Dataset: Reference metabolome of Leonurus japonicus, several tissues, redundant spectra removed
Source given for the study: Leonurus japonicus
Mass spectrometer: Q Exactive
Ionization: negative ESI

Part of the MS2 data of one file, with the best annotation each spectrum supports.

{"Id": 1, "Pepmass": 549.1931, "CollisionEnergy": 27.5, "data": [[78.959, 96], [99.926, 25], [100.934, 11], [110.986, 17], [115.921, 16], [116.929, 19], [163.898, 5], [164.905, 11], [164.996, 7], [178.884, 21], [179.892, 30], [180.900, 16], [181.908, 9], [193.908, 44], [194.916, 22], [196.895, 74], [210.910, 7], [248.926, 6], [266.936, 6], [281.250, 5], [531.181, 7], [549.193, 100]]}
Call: Unassigned.

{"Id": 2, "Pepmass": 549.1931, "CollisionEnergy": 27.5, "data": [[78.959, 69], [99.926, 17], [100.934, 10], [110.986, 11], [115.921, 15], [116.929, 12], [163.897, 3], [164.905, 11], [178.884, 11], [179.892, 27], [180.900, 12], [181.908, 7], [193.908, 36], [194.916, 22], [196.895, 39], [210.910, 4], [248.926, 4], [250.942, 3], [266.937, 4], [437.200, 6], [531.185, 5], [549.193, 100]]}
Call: No annotation.

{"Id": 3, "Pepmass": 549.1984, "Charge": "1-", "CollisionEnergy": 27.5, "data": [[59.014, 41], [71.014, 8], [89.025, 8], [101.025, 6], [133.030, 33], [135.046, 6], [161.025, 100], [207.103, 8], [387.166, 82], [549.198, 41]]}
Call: Ion formula C27H33O12-; adduct and structure open. Class: Fatty Acyls.
Peak formulas, by exact mass: 549.198 C27H33O12- (precursor); 387.166 C18H27O9-; 207.103 C12H15O3-; 161.025 C9H5O3-; 135.046 C8H7O2-; 133.030 C8H5O2-; 101.025 C4H5O3-; 89.025 C3H5O3-; 71.014 C3H3O2-; 59.014 C2H3O2-

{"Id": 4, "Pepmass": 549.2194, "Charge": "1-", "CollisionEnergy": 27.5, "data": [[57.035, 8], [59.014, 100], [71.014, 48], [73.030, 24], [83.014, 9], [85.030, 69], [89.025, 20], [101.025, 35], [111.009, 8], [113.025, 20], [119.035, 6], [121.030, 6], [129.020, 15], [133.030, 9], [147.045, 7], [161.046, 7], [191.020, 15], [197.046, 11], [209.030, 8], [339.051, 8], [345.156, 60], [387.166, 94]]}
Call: Ion formula C24H37O14-; adduct and structure open.
Peak formulas, by exact mass: 387.166 C18H27O9-; 345.156 C16H25O8-; 209.030 C6H9O8-; 197.046 C9H9O5-; 191.020 C6H7O7-; 161.046 C6H9O5-; 147.045 C9H7O2-; 133.030 C8H5O2-; 129.020 C5H5O4-; 121.030 C7H5O2-; 119.035 C4H7O4-; 113.025 C5H5O3-; 111.009 C5H3O3-; 101.025 C4H5O3-; 89.025 C3H5O3-; 85.030 C4H5O2-; 83.014 C4H3O2-; 73.030 C3H5O2-; 71.014 C3H3O2-; 59.014 C2H3O2-; 57.035 C3H5O-

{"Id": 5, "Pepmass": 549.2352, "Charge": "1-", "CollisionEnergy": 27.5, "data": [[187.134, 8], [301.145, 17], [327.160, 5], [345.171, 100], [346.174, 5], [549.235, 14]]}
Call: Likely formula C28H38O11 ([M-H]-, ion C28H37O11-).
Peak formulas, by exact mass: 549.235 C28H37O11- (precursor); 345.171 C20H25O5-; 327.160 C20H23O4-; 301.145 C18H21O4-; 187.134 C10H19O3-
